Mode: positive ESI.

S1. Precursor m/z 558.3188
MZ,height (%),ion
499.245,100,C23H41NaO8P+
146.982,46,C2H5NaO4P+
500.243,26,C22H40NNaO8P+
375.250,26,
558.319,23,C26H50NNaO8P+ (precursor)
104.108,16,C5H14NO+
377.265,16,
373.236,15,
184.074,14,
501.253,13,
497.234,8,
437.202,5,
439.304,5,
Assignment: Lipid PC 18:1 (C26H50NO8P, [M+Na]+); chains and positions are not fixed. Observed at 5.8 min.

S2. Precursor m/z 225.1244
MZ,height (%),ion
161.108,100,C10H13N2+
207.114,18,C11H15N2O2+
223.145,12,
162.111,12,
135.093,11,C8H11N2+
194.105,6,
116.071,6,C5H10NO2+
151.121,5,
147.094,5,
175.124,4,
Assignment: C11H17N2O3+; most likely C11H16N2O3 as [M+H]+. No structure assigned. Observed at 1.0 min.

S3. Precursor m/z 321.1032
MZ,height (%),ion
134.060,100,C8H8NO+
124.088,73,C6H10N3+
204.044,44,
255.127,43,C14H15N4O+
321.102,38,C14H17N4O3S+ (precursor)
123.080,35,C8H11O+
108.045,24,C6H6NO+
198.022,21,
186.033,20,C6H8N3O2S+
135.062,12,
213.113,10,
93.035,10,C6H5O+
122.071,8,C6H8N3+
150.050,7,
162.065,6,
Assignment: N4-Acetylsulfamethazine, C14H16N4O3S, [M+H]+, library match (level 2). SMILES CC(=O)Nc1ccc(S(=O)(=O)Nc2nc(C)cc(C)n2)cc1. (Benzenoids > Benzene and substituted derivatives). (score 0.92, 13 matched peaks). Observed at 3.5 min.

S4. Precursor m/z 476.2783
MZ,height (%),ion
335.258,100,C21H35O3+
336.264,23,
261.224,16,C18H29O+
304.269,13,
243.212,12,C18H27+
147.120,11,
317.248,11,C21H33O2+
149.133,10,C11H17+
119.086,9,C9H11+
107.088,9,
306.277,8,
184.071,8,
163.146,6,
98.986,6,
133.100,6,
Assignment: Composition C23H43NO7P+; not identified further. Likely class: Glycerophospholipids. Observed at 5.8 min.

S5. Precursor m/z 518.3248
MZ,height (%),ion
184.073,100,C5H15NO4P+
455.217,36,
518.324,21,C26H49NO7P+ (precursor)
104.108,17,C5H14NO+
335.260,15,C21H35O3+
195.005,13,
456.223,12,
125.000,9,C2H6O4P+
185.075,8,
164.006,7,
475.251,7,
437.206,7,
303.237,6,
501.317,6,
321.238,5,
375.256,5,C23H35O4+
258.110,5,
145.999,5,
Assignment: Fragments are those of a lysophosphatidylcholine. Mass fits LPC 18:3, C26H48NO7P, as [M+H]+. Observed at 5.8 min.

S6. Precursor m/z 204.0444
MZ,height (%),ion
204.045,100,C6H10N3O3S+ (precursor)
95.062,53,C5H7N2+
122.072,49,C6H8N3+
186.036,35,
125.072,23,C6H9N2O+
107.060,11,
81.047,8,
124.083,5,
68.050,5,C4H6N+
80.051,4,C5H6N+
Assignment: C6H10N3O3S+; most likely C6H9N3O3S as [M+H]+. No structure assigned. Observed at 3.0 min.

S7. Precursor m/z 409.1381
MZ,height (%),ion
409.138,100,C20H22N2NaO6+ (precursor)
157.027,33,C8H6NaO2+
216.062,22,
217.070,7,C7H14NaO6+
218.078,6,
215.058,5,C13H8N2Na+
120.081,3,C8H10N+
268.042,3,
Assignment: Composition C20H22N2NaO6+; not identified further. Likely class: Benzodioxanes. This ion alone may not settle the call. Observed at 3.9 min.

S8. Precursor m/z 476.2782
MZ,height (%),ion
335.258,100,C21H35O3+
336.262,23,
304.266,15,C20H34NO+
81.071,11,C6H9+
93.072,8,
123.116,6,
121.101,6,C9H13+
135.116,6,
261.222,6,C18H29O+
95.088,6,
107.084,5,
173.134,5,C13H17+
109.100,5,
149.130,5,
175.149,4,C13H19+
105.073,3,
Assignment: lysophosphatidylethanolamine; LPE 18:3; C23H42NO7P; [M+H]+. Observed at 5.7 min.

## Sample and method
Source given for the study: food metagenome
Acquired on: maXis
Material: food and beverage
Method: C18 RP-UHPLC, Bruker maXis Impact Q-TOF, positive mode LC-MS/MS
Extract: ethanol
Title: Global Foodomics dataset 3500
Accession: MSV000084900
